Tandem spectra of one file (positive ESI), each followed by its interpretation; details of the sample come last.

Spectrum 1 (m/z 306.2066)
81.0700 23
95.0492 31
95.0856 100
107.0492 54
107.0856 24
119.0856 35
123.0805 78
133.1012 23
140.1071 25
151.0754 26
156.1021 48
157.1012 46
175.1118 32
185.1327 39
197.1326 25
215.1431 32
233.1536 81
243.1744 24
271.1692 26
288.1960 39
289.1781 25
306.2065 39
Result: Composition C18H28NO3+; not identified further. It comes off at 4.0 min.
Peaks:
  81.0700 = C6H9+
  95.0492 = C6H7O+
  95.0856 = C7H11+
  107.0492 = C7H7O+ (loss of C11H21NO2)
  107.0856 = C8H11+ (loss of C10H17NO3)
  119.0856 = C9H11+ (loss of C9H17NO3)
  123.0805 = C8H11O+ (loss of C10H17NO2)
  133.1012 = C10H13+ (loss of C8H15NO3)
  140.1071 = C8H14NO+ (loss of C10H14O2)
  151.0754 = C9H11O2+ (loss of C9H17NO)
  156.1021 = C8H14NO2+ (loss of C10H14O)
  157.1012 = C12H13+ (loss of C6H15NO3)
  175.1118 = C12H15O+ (loss of C6H13NO2)
  185.1327 = C14H17+ (loss of C4H11NO3)
  197.1326 = C15H17+ (loss of C3H11NO3)
  215.1431 = C15H19O+ (loss of C3H9NO2)
  233.1536 = C15H21O2+ (loss of C3H7NO)
  243.1744 = C17H23O+ (loss of CH5NO2)
  271.1692 = C18H23O2+ (loss of H2O + NH3)
  288.1960 = C18H26NO2+ (loss of H2O)
  306.2065 = C18H28NO3+ (precursor)

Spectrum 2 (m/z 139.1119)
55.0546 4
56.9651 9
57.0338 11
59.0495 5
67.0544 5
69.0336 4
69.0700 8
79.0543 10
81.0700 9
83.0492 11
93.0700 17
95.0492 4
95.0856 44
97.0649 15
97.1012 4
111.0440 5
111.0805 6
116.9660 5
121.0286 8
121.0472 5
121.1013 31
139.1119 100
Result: Composition C9H15O+; not identified further. It comes off at 4.0 min.
Peaks:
  55.0546 = C4H7+ (loss of C5H8O)
  57.0338 = C3H5O+ (loss of C6H10)
  59.0495 = C3H7O+ (loss of C6H8)
  67.0544 = C5H7+ (loss of C4H8O)
  69.0336 = C4H5O+ (loss of C5H10)
  69.0700 = C5H9+ (loss of C4H6O)
  79.0543 = C6H7+ (loss of C3H8O)
  81.0700 = C6H9+ (loss of C3H6O)
  83.0492 = C5H7O+ (loss of C4H8)
  93.0700 = C7H9+ (loss of C2H6O)
  95.0492 = C6H7O+ (loss of C3H8)
  95.0856 = C7H11+ (loss of C2H4O)
  97.0649 = C6H9O+ (loss of C3H6)
  97.1012 = C7H13+ (loss of C2H2O)
  111.0805 = C7H11O+ (loss of C2H4)
  121.1013 = C9H13+ (loss of H2O)
  139.1119 = C9H15O+ (precursor)

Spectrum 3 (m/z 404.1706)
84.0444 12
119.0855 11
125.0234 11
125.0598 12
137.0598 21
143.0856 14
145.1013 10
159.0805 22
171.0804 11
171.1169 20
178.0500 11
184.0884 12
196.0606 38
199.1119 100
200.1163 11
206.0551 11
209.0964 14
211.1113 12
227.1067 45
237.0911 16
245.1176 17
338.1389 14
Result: Composition C21H26NO7+; not identified further. It comes off at 4.0 min.
Peaks:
  84.0444 = C4H6NO+
  119.0855 = C9H11+
  125.0234 = C6H5O3+
  125.0598 = C7H9O2+
  137.0598 = C8H9O2+
  143.0856 = C11H11+
  145.1013 = C11H13+
  159.0805 = C11H11O+
  171.0804 = C12H11O+
  171.1169 = C13H15+
  178.0500 = C9H8NO3+
  184.0884 = C13H12O+•
  196.0606 = C9H10NO4+
  199.1119 = C14H15O+
  209.0964 = C15H13O+ (loss of C6H13NO6)
  211.1113 = C15H15O+ (loss of C6H11NO6)
  227.1067 = C15H15O2+ (loss of C6H11NO5)
  237.0911 = C16H13O2+ (loss of C5H13NO5)
  245.1176 = C15H17O3+ (loss of C6H9NO4)
  338.1389 = C20H20NO4+ (loss of CH6O3)

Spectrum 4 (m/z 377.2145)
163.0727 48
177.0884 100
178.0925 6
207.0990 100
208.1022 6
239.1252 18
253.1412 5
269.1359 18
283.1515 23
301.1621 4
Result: [M+H]+ of C14H28N6O6; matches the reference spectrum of C(OC)N(COC)c1nc(N(CO)COC)nc(N(COC)COC)n1. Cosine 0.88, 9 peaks. It comes off at 4.0 min.
Peaks:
  163.0727 = C6H7N6+
  177.0884 = C7H9N6+
  207.0990 = C8H11N6O+ (loss of C6H18O5)
  269.1359 = C12H19N3O4+•
  283.1515 = C11H19N6O3+ (loss of C3H10O3)
  301.1621 = C11H21N6O4+ (loss of C3H8O2)

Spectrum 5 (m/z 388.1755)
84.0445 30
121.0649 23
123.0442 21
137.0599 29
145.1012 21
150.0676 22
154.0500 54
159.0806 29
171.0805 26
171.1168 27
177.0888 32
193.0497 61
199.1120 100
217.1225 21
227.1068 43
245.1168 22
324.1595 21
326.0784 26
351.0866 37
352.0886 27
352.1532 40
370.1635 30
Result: Ion C21H26NO6+, likely [M+H]+ of C21H25NO6; structure open. It comes off at 4.0 min.
Ranked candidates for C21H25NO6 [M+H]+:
  CC=C(C=C(C)C=CC=CC=C(C)C(=O)C1C(=O)NC2(O)CCOC12)C(=O)O (0.22)
  something else (0.78)
Peaks:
  84.0445 = C4H6NO+
  121.0649 = C8H9O+
  123.0442 = C7H7O2+
  137.0599 = C8H9O2+
  145.1012 = C11H13+
  150.0676 = C9H10O2+•
  154.0500 = C7H8NO3+
  159.0806 = C11H11O+
  171.0805 = C12H11O+
  171.1168 = C13H15+
  193.0497 = C10H9O4+ (loss of C11H17NO2)
  199.1120 = C14H15O+ (loss of C7H11NO5)
  217.1225 = C14H17O2+ (loss of C7H9NO4)
  227.1068 = C15H15O2+ (loss of C6H11NO4)
  245.1168 = C15H17O3+ (loss of C6H9NO3)
  324.1595 = C20H22NO3+ (loss of CH2O2 + H2O)
  352.1532 = C21H22NO4+ (loss of 2 H2O)
  370.1635 = C21H24NO5+ (loss of H2O)

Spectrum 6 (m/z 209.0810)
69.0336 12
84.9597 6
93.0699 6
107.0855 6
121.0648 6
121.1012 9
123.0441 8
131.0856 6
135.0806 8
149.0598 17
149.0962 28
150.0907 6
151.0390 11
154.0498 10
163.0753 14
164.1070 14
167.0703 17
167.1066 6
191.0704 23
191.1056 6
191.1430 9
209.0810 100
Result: Precursor ion composition C11H13O4+; no structure assigned. It comes off at 4.0 min.
Peaks:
  69.0336 = C4H5O+ (loss of C7H8O3)
  93.0699 = C7H9+ (loss of C4H4O4)
  107.0855 = C8H11+ (loss of C3H2O4)
  121.0648 = C8H9O+ (loss of C3H4O3)
  121.1012 = C9H13+ (loss of C2O4)
  123.0441 = C7H7O2+ (loss of C4H6O2)
  131.0856 = C10H11+ (loss of CH2O4)
  135.0806 = C9H11O+ (loss of C2H2O3)
  149.0598 = C9H9O2+ (loss of C2H4O2)
  151.0390 = C8H7O3+ (loss of C3H6O)
  163.0753 = C10H11O2+ (loss of CH2O2)
  167.0703 = C9H11O3+ (loss of C2H2O)
  191.0704 = C11H11O3+ (loss of H2O)
  209.0810 = C11H13O4+ (precursor)

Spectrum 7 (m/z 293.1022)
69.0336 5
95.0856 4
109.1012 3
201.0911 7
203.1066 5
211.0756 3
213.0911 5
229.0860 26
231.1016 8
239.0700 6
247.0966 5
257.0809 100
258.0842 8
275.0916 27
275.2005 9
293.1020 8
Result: Tentative: Altenuene (C15H16O6, [M+H]+), COc1cc(O)c2c(c1)C1=CC(O)C(O)CC1(C)OC2=O, or a close isomer. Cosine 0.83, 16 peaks. It comes off at 4.0 min.
Peaks:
  201.0911 = C13H13O2+ (loss of C2H4O4)
  203.1066 = C13H15O2+ (loss of C2H2O4)
  211.0756 = C14H11O2+ (loss of CH6O4)
  213.0911 = C14H13O2+ (loss of CH4O4)
  229.0860 = C14H13O3+ (loss of CH2O2 + H2O)
  231.1016 = C14H15O3+ (loss of CH2O3)
  239.0700 = C15H11O3+ (loss of 3 H2O)
  247.0966 = C14H15O4+ (loss of CH2O2)
  257.0809 = C15H13O4+ (loss of 2 H2O)
  275.0916 = C15H15O5+ (loss of H2O)
  293.1020 = C15H17O6+ (precursor)

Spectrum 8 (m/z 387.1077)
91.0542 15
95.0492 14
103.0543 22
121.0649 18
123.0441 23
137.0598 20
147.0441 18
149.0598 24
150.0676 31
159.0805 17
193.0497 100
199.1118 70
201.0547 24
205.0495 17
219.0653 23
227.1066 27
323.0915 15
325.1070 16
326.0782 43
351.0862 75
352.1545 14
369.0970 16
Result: Ion C20H19O8+, likely [M+H]+ of C20H18O8; structure open. It comes off at 4.0 min.
Ranked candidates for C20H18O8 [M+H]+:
  DCA-CC, COc1cc(C2Oc3c(OC)cc(C=CC(=O)O)cc3C2C(=O)O)ccc1O (0.09)
  COc1cc(C=CC(=O)O)ccc1Oc1cc(C=CC(=O)O)cc(OC)c1O (0.04)
  something else (0.87)
Peaks:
  91.0542 = C7H7+
  95.0492 = C6H7O+
  103.0543 = C8H7+
  121.0649 = C8H9O+
  123.0441 = C7H7O2+
  137.0598 = C8H9O2+
  147.0441 = C9H7O2+
  149.0598 = C9H9O2+
  150.0676 = C9H10O2+•
  159.0805 = C11H11O+
  193.0497 = C10H9O4+ (loss of C10H10O4)
  199.1118 = C14H15O+ (loss of C6H4O7)
  201.0547 = C12H9O3+ (loss of C8H10O5)
  205.0495 = C11H9O4+ (loss of C9H10O4)
  219.0653 = C12H11O4+ (loss of C8H8O4)
  227.1066 = C15H15O2+ (loss of C5H4O6)
  323.0915 = C19H15O5+ (loss of CH2O2 + H2O)
  325.1070 = C19H17O5+ (loss of CH2O3)
  326.0782 = C18H14O6+•
  351.0862 = C20H15O6+ (loss of 2 H2O)
  369.0970 = C20H17O7+ (loss of H2O)

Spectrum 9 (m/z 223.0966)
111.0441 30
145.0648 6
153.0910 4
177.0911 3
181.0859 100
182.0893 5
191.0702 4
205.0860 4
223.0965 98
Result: Composition C12H15O4+; not identified further. It comes off at 4.0 min.
Peaks:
  111.0441 = C6H7O2+ (loss of C6H8O2)
  145.0648 = C10H9O+ (loss of C2H6O3)
  153.0910 = C9H13O2+ (loss of C3H2O2)
  181.0859 = C10H13O3+ (loss of C2H2O)
  205.0860 = C12H13O3+ (loss of H2O)
  223.0965 = C12H15O4+ (precursor)

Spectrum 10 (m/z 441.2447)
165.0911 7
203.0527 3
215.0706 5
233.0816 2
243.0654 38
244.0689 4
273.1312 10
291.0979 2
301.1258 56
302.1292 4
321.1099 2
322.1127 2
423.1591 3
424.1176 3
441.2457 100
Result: No annotation. It comes off at 4.1 min.

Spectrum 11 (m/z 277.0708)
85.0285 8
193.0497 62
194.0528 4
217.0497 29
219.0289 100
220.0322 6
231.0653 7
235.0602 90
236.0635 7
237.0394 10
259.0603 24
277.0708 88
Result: Ion C14H13O6+, likely [M+H]+ of C14H12O6; structure open. It comes off at 4.1 min.
Peaks:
  85.0285 = C4H5O2+ (loss of C10H8O4)
  193.0497 = C10H9O4+ (loss of C4H4O2)
  217.0497 = C12H9O4+ (loss of C2H4O2)
  219.0289 = C11H7O5+ (loss of C3H6O)
  231.0653 = C13H11O4+ (loss of CH2O2)
  235.0602 = C12H11O5+ (loss of C2H2O)
  237.0394 = C11H9O6+ (loss of C3H4)
  259.0603 = C14H11O5+ (loss of H2O)
  277.0708 = C14H13O6+ (precursor)

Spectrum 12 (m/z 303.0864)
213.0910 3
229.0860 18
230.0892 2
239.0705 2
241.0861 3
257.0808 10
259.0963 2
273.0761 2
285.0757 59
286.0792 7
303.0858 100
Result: Composition C16H15O6+; not identified further. It comes off at 4.1 min.
Peaks:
  213.0910 = C14H13O2+ (loss of C2H2O4)
  229.0860 = C14H13O3+ (loss of C2H2O3)
  241.0861 = C15H13O3+ (loss of CH2O3)
  257.0808 = C15H13O4+ (loss of CH2O2)
  285.0757 = C16H13O5+ (loss of H2O)
  303.0858 = C16H15O6+ (precursor)

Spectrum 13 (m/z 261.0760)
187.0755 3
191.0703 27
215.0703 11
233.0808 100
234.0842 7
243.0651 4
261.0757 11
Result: Composition C14H13O5+; not identified further. It comes off at 4.2 min.
Peaks:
  191.0703 = C11H11O3+ (loss of C3H2O2)
  215.0703 = C13H11O3+ (loss of CH2O2)
  233.0808 = C13H13O4+ (loss of CO)
  243.0651 = C14H11O4+ (loss of H2O)
  261.0757 = C14H13O5+ (precursor)

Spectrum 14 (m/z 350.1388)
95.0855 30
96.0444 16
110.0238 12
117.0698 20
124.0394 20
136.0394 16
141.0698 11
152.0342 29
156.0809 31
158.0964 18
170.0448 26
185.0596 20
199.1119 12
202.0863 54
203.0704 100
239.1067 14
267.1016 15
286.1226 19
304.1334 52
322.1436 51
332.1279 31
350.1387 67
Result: Composition C21H20NO4+; not identified further. It comes off at 4.2 min.
Peaks:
  95.0855 = C7H11+
  96.0444 = C5H6NO+
  110.0238 = C5H4NO2+
  117.0698 = C9H9+
  124.0394 = C6H6NO2+
  136.0394 = C7H6NO2+
  141.0698 = C11H9+
  152.0342 = C7H6NO3+ (loss of C14H14O)
  156.0809 = C11H10N+ (loss of C10H10O4)
  158.0964 = C11H12N+ (loss of C10H8O4)
  170.0448 = C7H8NO4+ (loss of C14H12)
  185.0596 = C12H9O2+ (loss of C9H11NO2)
  199.1119 = C14H15O+ (loss of C7H5NO3)
  202.0863 = C12H12NO2+ (loss of C9H8O2)
  203.0704 = C12H11O3+ (loss of C9H9NO)
  239.1067 = C16H15O2+ (loss of C5H5NO2)
  267.1016 = C17H15O3+ (loss of C4H5NO)
  286.1226 = C20H16NO+ (loss of CH2O2 + H2O)
  304.1334 = C20H18NO2+ (loss of CH2O2)
  322.1436 = C20H20NO3+ (loss of CO)
  332.1279 = C21H18NO3+ (loss of H2O)
  350.1387 = C21H20NO4+ (precursor)

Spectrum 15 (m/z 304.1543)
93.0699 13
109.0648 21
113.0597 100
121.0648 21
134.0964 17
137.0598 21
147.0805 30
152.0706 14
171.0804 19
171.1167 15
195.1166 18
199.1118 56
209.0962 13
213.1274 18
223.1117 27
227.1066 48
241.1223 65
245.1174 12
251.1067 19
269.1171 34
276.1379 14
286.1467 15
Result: Composition C17H22NO4+; not identified further. It comes off at 4.3 min.
Peaks:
  93.0699 = C7H9+
  109.0648 = C7H9O+ (loss of C10H13NO3)
  113.0597 = C6H9O2+ (loss of C11H13NO2)
  121.0648 = C8H9O+ (loss of C9H13NO3)
  134.0964 = C9H12N+ (loss of C8H10O4)
  137.0598 = C8H9O2+ (loss of C9H13NO2)
  147.0805 = C10H11O+ (loss of C7H11NO3)
  152.0706 = C8H10NO2+ (loss of C9H12O2)
  171.0804 = C12H11O+ (loss of C5H11NO3)
  171.1167 = C13H15+ (loss of C4H7NO4)
  195.1166 = C15H15+ (loss of C2H7NO4)
  199.1118 = C14H15O+ (loss of C3H7NO3)
  209.0962 = C15H13O+ (loss of C2H9NO3)
  213.1274 = C15H17O+ (loss of C2H5NO3)
  223.1117 = C16H15O+ (loss of CH7NO3)
  227.1066 = C15H15O2+ (loss of C2H7NO2)
  241.1223 = C16H17O2+ (loss of CH5NO2)
  245.1174 = C15H17O3+ (loss of C2H5NO)
  251.1067 = C17H15O2+ (loss of 2 H2O + NH3)
  269.1171 = C17H17O3+ (loss of H2O + NH3)

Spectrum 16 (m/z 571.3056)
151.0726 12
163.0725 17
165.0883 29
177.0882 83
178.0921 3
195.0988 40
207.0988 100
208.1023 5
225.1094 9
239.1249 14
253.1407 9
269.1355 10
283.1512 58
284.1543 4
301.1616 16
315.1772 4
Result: Unassigned. It comes off at 4.3 min.

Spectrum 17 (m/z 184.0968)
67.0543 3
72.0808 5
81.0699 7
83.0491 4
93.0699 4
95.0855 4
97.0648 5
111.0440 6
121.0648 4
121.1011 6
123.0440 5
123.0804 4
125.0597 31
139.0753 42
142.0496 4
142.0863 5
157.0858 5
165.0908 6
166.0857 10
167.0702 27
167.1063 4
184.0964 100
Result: Composition C9H14NO3+; not identified further. It comes off at 4.3 min.
Peaks:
  67.0543 = C5H7+ (loss of C4H7NO3)
  72.0808 = C4H10N+ (loss of C5H4O3)
  81.0699 = C6H9+ (loss of C3H5NO3)
  83.0491 = C5H7O+ (loss of C4H7NO2)
  93.0699 = C7H9+ (loss of C2H5NO3)
  95.0855 = C7H11+ (loss of C2H3NO3)
  97.0648 = C6H9O+ (loss of C3H5NO2)
  111.0440 = C6H7O2+ (loss of C3H7NO)
  121.0648 = C8H9O+ (loss of CH5NO2)
  123.0440 = C7H7O2+ (loss of C2H7NO)
  123.0804 = C8H11O+ (loss of CH3NO2)
  125.0597 = C7H9O2+ (loss of C2H5NO)
  139.0753 = C8H11O2+ (loss of CH3NO)
  142.0496 = C6H8NO3+ (loss of C3H6)
  142.0863 = C7H12NO2+ (loss of C2H2O)
  157.0858 = C8H13O3+ (loss of HCN)
  166.0857 = C9H12NO2+ (loss of H2O)
  167.0702 = C9H11O3+ (loss of NH3)
  184.0964 = C9H14NO3+ (precursor)

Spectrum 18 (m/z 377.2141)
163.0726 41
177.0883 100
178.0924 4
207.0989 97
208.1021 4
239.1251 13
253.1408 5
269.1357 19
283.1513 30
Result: [M+H]+ of C14H28N6O6; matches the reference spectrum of COCN(CO)c1nc(N(COC)COC)nc(N(COC)COC)n1. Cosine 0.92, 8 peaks. It comes off at 4.4 min.
Peaks:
  163.0726 = C6H7N6+
  177.0883 = C7H9N6+
  207.0989 = C8H11N6O+ (loss of C6H18O5)
  283.1513 = C11H19N6O3+ (loss of C3H10O3)

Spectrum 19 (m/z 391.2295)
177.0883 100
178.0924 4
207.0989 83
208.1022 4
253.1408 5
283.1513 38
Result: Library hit: Hexa(methoxymethyl)melamine; C15H30N6O6; [M+H]+; COCN(COC)c1nc(N(COC)COC)nc(N(COC)COC)n1. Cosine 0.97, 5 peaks. It comes off at 4.4 min.
Peaks:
  177.0883 = C7H9N6+
  207.0989 = C8H11N6O+ (loss of C7H20O5)

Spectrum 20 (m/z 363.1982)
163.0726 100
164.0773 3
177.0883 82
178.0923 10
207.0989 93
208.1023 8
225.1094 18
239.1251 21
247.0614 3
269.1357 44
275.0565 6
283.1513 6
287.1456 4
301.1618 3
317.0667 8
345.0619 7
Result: Unknown. It comes off at 4.4 min.

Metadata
Organism or sample type: Alternaria
Instrument: Q Exactive
Sample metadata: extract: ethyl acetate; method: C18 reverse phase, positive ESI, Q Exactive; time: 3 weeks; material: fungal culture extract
Project: Chemical and Genetic Fungal Diversity
MassIVE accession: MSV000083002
